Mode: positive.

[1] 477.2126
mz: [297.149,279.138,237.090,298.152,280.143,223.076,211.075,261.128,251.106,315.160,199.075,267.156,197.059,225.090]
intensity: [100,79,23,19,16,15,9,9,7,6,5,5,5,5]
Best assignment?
C25H33O9+; most likely C25H32O9 as [M+H]+. No structure assigned. Estimated probability 0.97. tR 206 s.
Assigned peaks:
  315.160 C19H23O4+
  297.149 C19H21O3+
  279.138 C19H19O2+
  261.128 C19H17O+
  251.106 C17H15O2+
  237.090 C16H13O2+
  225.090 C15H13O2+
  223.076 C15H11O2+
  211.075 C14H11O2+
  199.075 C13H11O2+
  197.059 C13H9O2+

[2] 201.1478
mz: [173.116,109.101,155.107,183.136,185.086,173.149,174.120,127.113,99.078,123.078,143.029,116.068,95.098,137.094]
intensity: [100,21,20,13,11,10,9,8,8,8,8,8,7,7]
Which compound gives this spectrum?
Ion formula C11H21O3+; adduct and structure open. Estimated probability 0.97. tR 297 s.
Assigned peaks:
  183.136 C11H19O2+ (H2O lost)
  173.116 C9H17O3+ (C2H4 lost)
  155.107 C9H15O2+ (C2H6O lost)
  127.113 C8H15O+ (C3H6O2 lost)
  109.101 C8H13+ (C3H8O3 lost)
Structure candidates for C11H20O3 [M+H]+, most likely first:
  ethyl 8-oxononanoate, CCOC(=O)CCCCCCC(C)=O, p=0.11
  ethyl 7-oxononanoate, CCOC(=O)CCCCCC(=O)CC, p=0.04
  something else, p=0.85

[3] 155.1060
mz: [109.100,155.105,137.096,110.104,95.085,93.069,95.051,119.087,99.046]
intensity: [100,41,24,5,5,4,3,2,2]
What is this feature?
Ion formula C9H15O2+; adduct and structure open. Estimated probability 1.00. tR 268 s.
Assigned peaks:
  155.105 precursor
  137.096 C9H13O+ (H2O lost)
  109.100 C8H13+ (CH2O2 lost)
  95.085 C7H11+ (C2H4O2 lost)

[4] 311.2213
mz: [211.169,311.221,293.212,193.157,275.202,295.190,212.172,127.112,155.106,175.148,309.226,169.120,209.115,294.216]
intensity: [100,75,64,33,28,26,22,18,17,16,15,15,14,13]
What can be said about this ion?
Ion formula C18H31O4+; adduct and structure open. Estimated probability 0.99. tR 233 s.
Assigned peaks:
  311.221 precursor
  295.190 C17H27O4+ (CH4 lost)
  293.212 C18H29O3+ (H2O lost)
  275.202 C18H27O2+ (2 H2O lost)
  211.169 C13H23O2+
  209.115 C12H17O3+
  193.157 C13H21O+
  175.148 C13H19+
  155.106 C9H15O2+
  127.112 C8H15O+

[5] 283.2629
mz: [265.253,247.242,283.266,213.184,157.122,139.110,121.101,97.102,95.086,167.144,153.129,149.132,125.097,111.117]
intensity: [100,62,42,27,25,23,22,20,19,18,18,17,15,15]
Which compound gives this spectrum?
Ion formula C18H35O2+; adduct and structure open. Estimated probability 1.00. tR 400 s.
Assigned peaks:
  265.253 C18H33O+ (H2O lost)
  247.242 C18H31+ (2 H2O lost)
  213.184 C13H25O2+ (C5H10 lost)
  157.122 C9H17O2+
  149.132 C11H17+
  121.101 C9H13+
  111.117 C8H15+
  95.086 C7H11+

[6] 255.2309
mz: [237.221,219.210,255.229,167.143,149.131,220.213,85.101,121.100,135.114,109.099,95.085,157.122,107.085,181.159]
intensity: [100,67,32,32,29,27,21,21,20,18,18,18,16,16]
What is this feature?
Ion formula C16H31O2+; adduct and structure open. Estimated probability 1.00. tR 358 s.
Assigned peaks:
  255.229 precursor
  237.221 C16H29O+ (H2O lost)
  219.210 C16H27+ (2 H2O lost)
  181.159 C12H21O+ (C4H10O lost)
  167.143 C11H19O+ (C5H12O lost)
  157.122 C9H17O2+ (C7H14 lost)
  121.100 C9H13+
  107.085 C8H11+
  95.085 C7H11+
  85.101 C6H13+

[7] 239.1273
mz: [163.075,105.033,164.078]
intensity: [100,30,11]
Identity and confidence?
C13H19O4+; most likely C13H18O4 as [M+H]+. No structure assigned. Estimated probability 1.00. tR 249 s.
Assigned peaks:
  163.075 C10H11O2+ (C3H8O2 lost)
  105.033 C7H5O+
Structure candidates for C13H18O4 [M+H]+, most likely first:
  1-(2-hydroxypropoxy)propan-2-yl benzoate, CC(O)COCC(C)OC(=O)c1ccccc1, p=0.30
  3-(3-hydroxypropoxy)propyl benzoate, O=C(OCCCOCCCO)c1ccccc1, p=0.12
  2-(2-hydroxypropoxy)propyl benzoate, CC(O)COC(C)COC(=O)c1ccccc1, p=0.06
  1-(1-hydroxypropan-2-yloxy)propan-2-yl benzoate, CC(CO)OCC(C)OC(=O)c1ccccc1, p=0.06
  2-(1-hydroxypropan-2-yloxy)propyl benzoate, CC(CO)OC(C)COC(=O)c1ccccc1, p=0.03
  something else, p=0.43

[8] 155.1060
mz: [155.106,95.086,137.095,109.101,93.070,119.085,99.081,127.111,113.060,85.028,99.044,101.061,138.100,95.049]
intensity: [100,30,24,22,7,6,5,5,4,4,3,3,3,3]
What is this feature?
C9H15O2+; most likely C9H14O2 as [M+H]+. No structure assigned. Estimated probability 0.90. tR 219 s.
Assigned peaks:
  155.106 precursor
  137.095 C9H13O+ (H2O lost)
  127.111 C8H15O+ (CO lost)
  119.085 C9H11+ (2 H2O lost)
  113.060 C6H9O2+ (C3H6 lost)
  109.101 C8H13+ (CH2O2 lost)
  99.081 C6H11O+ (C3H4O lost)
  99.044 C5H7O2+ (C4H8 lost)
  95.086 C7H11+ (C2H4O2 lost)
  95.049 C6H7O+ (C3H8O lost)
  93.070 C7H9+ (C2H6O2 lost)
  85.028 C4H5O2+ (C5H10 lost)
Structure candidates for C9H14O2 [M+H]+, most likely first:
  5-pent-1-enyloxolan-2-one, CCCC=CC1CCC(=O)O1, p=0.14
  5-(3-methylbut-1-enyl)oxolan-2-one, CC(C)C=CC1CCC(=O)O1, p=0.04
  something else, p=0.82

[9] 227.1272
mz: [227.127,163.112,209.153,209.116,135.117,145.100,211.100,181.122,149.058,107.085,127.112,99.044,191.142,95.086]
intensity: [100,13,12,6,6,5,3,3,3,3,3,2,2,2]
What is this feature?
Ion formula C12H19O4+; adduct and structure open. Estimated probability 0.99. tR 230 s.
Assigned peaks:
  227.127 precursor
  209.116 C12H17O3+ (H2O lost)
  181.122 C11H17O2+ (CH2O2 lost)
  163.112 C11H15O+ (CH2O2 + H2O lost)
  149.058 C9H9O2+ (C3H10O2 lost)
  145.100 C11H13+ (CH6O4 lost)
  135.117 C10H15+ (C2H4O4 lost)
  127.112 C8H15O+
  107.085 C8H11+
  99.044 C5H7O2+
  95.086 C7H11+

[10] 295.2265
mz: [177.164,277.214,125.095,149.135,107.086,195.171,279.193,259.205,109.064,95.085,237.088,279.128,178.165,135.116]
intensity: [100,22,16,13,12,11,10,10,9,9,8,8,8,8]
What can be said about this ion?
Ion formula C18H31O3+; adduct and structure open. Estimated probability 0.99. tR 302 s.
Assigned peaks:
  279.193 C17H27O3+ (CH4 lost)
  277.214 C18H29O2+ (H2O lost)
  259.205 C18H27O+ (2 H2O lost)
  177.164 C13H21+
  135.116 C10H15+
  125.095 C8H13O+
  109.064 C7H9O+
  107.086 C8H11+
  95.085 C7H11+

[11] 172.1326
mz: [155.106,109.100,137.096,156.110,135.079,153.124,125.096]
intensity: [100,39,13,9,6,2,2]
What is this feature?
Ion formula C9H18NO2+; adduct and structure open. Estimated probability 1.00. tR 265 s.
Assigned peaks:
  155.106 C9H15O2+ (NH3 lost)
  137.096 C9H13O+ (H2O + NH3 lost)
  109.100 C8H13+ (CH5NO2 lost)

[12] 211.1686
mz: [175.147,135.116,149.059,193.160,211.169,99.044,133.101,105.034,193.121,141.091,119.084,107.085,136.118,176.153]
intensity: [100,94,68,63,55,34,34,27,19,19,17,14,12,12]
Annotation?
C13H23O2+; most likely C13H22O2 as [M+H]+. No structure assigned. Estimated probability 0.95. tR 240 s.
Assigned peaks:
  211.169 precursor
  175.147 C13H19+ (2 H2O lost)
  141.091 C8H13O2+ (C5H10 lost)
  135.116 C10H15+ (C3H8O2 lost)
  133.101 C10H13+ (C3H10O2 lost)
  107.085 C8H11+
  99.044 C5H7O2+

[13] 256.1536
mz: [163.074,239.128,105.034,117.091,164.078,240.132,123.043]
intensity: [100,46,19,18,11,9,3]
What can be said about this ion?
Ion formula C13H22NO4+; adduct and structure open. Estimated probability 1.00. tR 255 s.
Assigned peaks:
  239.128 C13H19O4+ (NH3 lost)
  163.074 C10H11O2+ (C3H11NO2 lost)
  117.091 C6H13O2+
  105.034 C7H5O+

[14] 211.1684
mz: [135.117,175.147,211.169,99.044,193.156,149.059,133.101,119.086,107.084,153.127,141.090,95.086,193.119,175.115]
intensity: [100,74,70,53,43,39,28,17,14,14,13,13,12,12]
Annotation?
Ion formula C13H23O2+; adduct and structure open. Estimated probability 1.00. tR 241 s.
Assigned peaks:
  211.169 precursor
  175.147 C13H19+ (2 H2O lost)
  153.127 C10H17O+ (C3H6O lost)
  141.090 C8H13O2+ (C5H10 lost)
  135.117 C10H15+ (C3H8O2 lost)
  133.101 C10H13+ (C3H10O2 lost)
  107.084 C8H11+
  99.044 C5H7O2+
  95.086 C7H11+

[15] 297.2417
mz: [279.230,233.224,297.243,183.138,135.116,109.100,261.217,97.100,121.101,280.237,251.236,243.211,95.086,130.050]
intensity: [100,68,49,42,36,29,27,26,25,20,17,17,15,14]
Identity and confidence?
Ion formula C18H33O3+; adduct and structure open. Estimated probability 1.00. tR 405 s.
Assigned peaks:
  297.243 precursor
  279.230 C18H31O2+ (H2O lost)
  251.236 C17H31O+ (CH2O2 lost)
  243.211 C18H27+ (3 H2O lost)
  233.224 C17H29+ (CH2O2 + H2O lost)
  183.138 C11H19O2+
  135.116 C10H15+
  121.101 C9H13+
  109.100 C8H13+
  97.100 C7H13+
  95.086 C7H11+

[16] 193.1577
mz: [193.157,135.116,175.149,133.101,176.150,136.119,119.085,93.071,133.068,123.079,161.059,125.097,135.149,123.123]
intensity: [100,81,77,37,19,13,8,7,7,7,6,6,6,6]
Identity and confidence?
Ion formula C13H21O+; adduct and structure open. Estimated probability 0.98. tR 240 s.
Assigned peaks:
  193.157 precursor
  135.116 C10H15+ (C3H6O lost)
  133.101 C10H13+ (C3H8O lost)
  125.097 C8H13O+ (C5H8 lost)
  119.085 C9H11+ (C4H10O lost)
Structure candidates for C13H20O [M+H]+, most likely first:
  Ionone, CC(=O)C=CC1C(C)=CCCC1(C)C, p=0.44
  1-(3-methyl-6-prop-1-en-2-ylcyclohex-2-en-1-yl)propan-2-one, C=C(C)C1CCC(C)=CC1CC(C)=O, p=0.05
  something else, p=0.51

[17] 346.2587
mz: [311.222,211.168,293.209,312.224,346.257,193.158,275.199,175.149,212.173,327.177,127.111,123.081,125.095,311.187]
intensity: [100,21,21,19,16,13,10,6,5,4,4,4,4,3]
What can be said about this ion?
C18H36NO5+; most likely C18H32O5 as [M+NH4]+. No structure assigned. Estimated probability 0.98. tR 238 s.
Assigned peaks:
  346.257 precursor
  311.222 C18H31O4+ (H2O + NH3 lost)
  293.209 C18H29O3+ (2 H2O + NH3 lost)
  275.199 C18H27O2+ (H9NO3 lost)
  211.168 C13H23O2+
  175.149 C13H19+
  127.111 C8H15O+
  123.081 C8H11O+

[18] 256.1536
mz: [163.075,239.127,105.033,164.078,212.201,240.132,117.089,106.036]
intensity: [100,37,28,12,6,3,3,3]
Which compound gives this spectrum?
C13H22NO4+; most likely C13H18O4 as [M+NH4]+. No structure assigned. Estimated probability 0.99. tR 252 s.
Assigned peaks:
  239.127 C13H19O4+ (NH3 lost)
  163.075 C10H11O2+ (C3H11NO2 lost)
  105.033 C7H5O+

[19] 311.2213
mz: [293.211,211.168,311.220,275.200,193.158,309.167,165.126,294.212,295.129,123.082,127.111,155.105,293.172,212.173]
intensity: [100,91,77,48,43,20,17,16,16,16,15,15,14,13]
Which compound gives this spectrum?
Ion formula C18H31O4+; adduct and structure open. Estimated probability 0.99. tR 232 s.
Assigned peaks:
  311.220 precursor
  293.211 C18H29O3+ (H2O lost)
  275.200 C18H27O2+ (2 H2O lost)
  211.168 C13H23O2+
  193.158 C13H21O+
  127.111 C8H15O+

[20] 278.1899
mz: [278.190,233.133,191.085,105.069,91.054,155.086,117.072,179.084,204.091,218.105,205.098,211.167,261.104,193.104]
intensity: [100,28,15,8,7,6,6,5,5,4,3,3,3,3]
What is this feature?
Ion formula C20H24N+; adduct and structure open. Estimated probability 1.00. tR 255 s.
Assigned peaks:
  278.190 precursor
  233.133 C18H17+ (C2H7N lost)
  191.085 C15H11+ (C5H13N lost)
  179.084 C14H11+ (C6H13N lost)
  155.086 C12H11+
  105.069 C8H9+
  91.054 C7H7+

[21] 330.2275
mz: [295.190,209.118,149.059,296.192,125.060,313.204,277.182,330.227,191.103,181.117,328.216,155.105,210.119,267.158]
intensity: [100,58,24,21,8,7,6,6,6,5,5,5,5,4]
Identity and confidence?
C17H32NO5+; most likely C17H28O5 as [M+NH4]+. No structure assigned. Estimated probability 0.94. tR 239 s.
Assigned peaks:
  330.227 precursor
  295.190 C17H27O4+ (H2O + NH3 lost)
  267.158 C15H23O4+ (C2H9NO lost)
  155.105 C9H15O2+
  149.059 C9H9O2+
  125.060 C7H9O2+

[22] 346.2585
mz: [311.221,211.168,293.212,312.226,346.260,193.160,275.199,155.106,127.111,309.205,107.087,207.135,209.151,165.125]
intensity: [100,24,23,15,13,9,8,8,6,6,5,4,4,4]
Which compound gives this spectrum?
C18H36NO5+; most likely C18H32O5 as [M+NH4]+. No structure assigned. Estimated probability 0.98. tR 236 s.
Assigned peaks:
  346.260 precursor
  311.221 C18H31O4+ (H2O + NH3 lost)
  293.212 C18H29O3+ (2 H2O + NH3 lost)
  275.199 C18H27O2+ (H9NO3 lost)
  211.168 C13H23O2+
  155.106 C9H15O2+
  127.111 C8H15O+

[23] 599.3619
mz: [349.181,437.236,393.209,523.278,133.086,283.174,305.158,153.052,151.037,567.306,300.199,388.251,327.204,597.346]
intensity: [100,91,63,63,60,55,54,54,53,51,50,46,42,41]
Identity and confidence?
No confident match or formula. tR 210 s.

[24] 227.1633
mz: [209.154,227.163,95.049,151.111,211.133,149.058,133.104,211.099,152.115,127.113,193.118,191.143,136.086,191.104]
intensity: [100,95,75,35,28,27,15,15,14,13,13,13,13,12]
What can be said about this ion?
Ion formula C13H23O3+; adduct and structure open. Estimated probability 0.93. tR 275 s.
Assigned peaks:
  227.163 precursor
  211.133 C12H19O3+ (CH4 lost)
  209.154 C13H21O2+ (H2O lost)
  191.143 C13H19O+ (2 H2O lost)
  151.111 C10H15O+ (C3H8O2 lost)
  95.049 C6H7O+

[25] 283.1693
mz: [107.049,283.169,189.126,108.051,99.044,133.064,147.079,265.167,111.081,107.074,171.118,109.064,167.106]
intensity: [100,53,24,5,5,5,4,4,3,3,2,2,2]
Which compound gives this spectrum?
Ion formula C19H23O2+; adduct and structure open. Estimated probability 1.00. tR 272 s.
Assigned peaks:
  283.169 precursor
  189.126 C13H17O+ (C6H6O lost)
  147.079 C10H11O+
  133.064 C9H9O+
  107.049 C7H7O+
  99.044 C5H7O2+
Structure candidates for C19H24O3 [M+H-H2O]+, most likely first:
  Centrolobol, Oc1ccc(CCCCC(O)CCc2ccc(O)cc2)cc1, p=0.10
  something else, p=0.90

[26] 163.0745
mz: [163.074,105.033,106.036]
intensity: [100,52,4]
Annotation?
Ion formula C10H11O2+; adduct and structure open. May be an in-source fragment. Estimated probability 1.00. tR 249 s.
Assigned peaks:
  163.074 precursor
  105.033 C7H5O+ (C3H6O lost)

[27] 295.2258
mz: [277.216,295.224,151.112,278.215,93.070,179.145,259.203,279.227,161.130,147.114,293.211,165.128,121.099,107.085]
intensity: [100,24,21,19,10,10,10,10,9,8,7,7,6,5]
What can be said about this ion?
C18H31O3+; most likely C18H30O3 as [M+H]+. No structure assigned. Estimated probability 0.88. tR 384 s.
Assigned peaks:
  295.224 precursor
  277.216 C18H29O2+ (H2O lost)
  259.203 C18H27O+ (2 H2O lost)
  165.128 C11H17O+
  151.112 C10H15O+
  107.085 C8H11+
  93.070 C7H9+

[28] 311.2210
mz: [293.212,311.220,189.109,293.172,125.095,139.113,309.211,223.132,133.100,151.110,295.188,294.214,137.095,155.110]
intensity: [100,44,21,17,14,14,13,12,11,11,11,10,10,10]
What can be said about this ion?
C18H31O4+; most likely C18H30O4 as [M+H]+. No structure assigned. Estimated probability 0.90. tR 274 s.
Assigned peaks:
  311.220 precursor
  295.188 C17H27O4+ (CH4 lost)
  293.212 C18H29O3+ (H2O lost)
  223.132 C13H19O3+ (C5H12O lost)
  151.110 C10H15O+
  137.095 C9H13O+
  133.100 C10H13+
  125.095 C8H13O+

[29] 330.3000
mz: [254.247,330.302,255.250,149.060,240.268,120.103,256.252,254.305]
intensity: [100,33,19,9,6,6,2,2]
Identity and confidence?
C19H40NO3+; most likely C19H39NO3 as [M+H]+. No structure assigned. Estimated probability 0.98. tR 394 s.
Assigned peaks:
  330.302 precursor
  254.247 C16H32NO+ (C3H8O2 lost)
  240.268 C16H34N+ (C3H6O3 lost)
  120.103 C5H14NO2+

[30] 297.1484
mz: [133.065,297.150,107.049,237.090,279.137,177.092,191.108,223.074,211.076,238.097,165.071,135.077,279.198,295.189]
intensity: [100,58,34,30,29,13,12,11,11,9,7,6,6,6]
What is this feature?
Ion formula C19H21O3+; adduct and structure open. Estimated probability 1.00. tR 202 s.
Assigned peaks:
  297.150 precursor
  279.137 C19H19O2+ (H2O lost)
  237.090 C16H13O2+ (C3H8O lost)
  223.074 C15H11O2+ (C4H10O lost)
  211.076 C14H11O2+ (C5H10O lost)
  165.071 C13H9+
  133.065 C9H9O+
  107.049 C7H7O+

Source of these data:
Study organism: Homo sapiens
Instrument: maXis
Preparation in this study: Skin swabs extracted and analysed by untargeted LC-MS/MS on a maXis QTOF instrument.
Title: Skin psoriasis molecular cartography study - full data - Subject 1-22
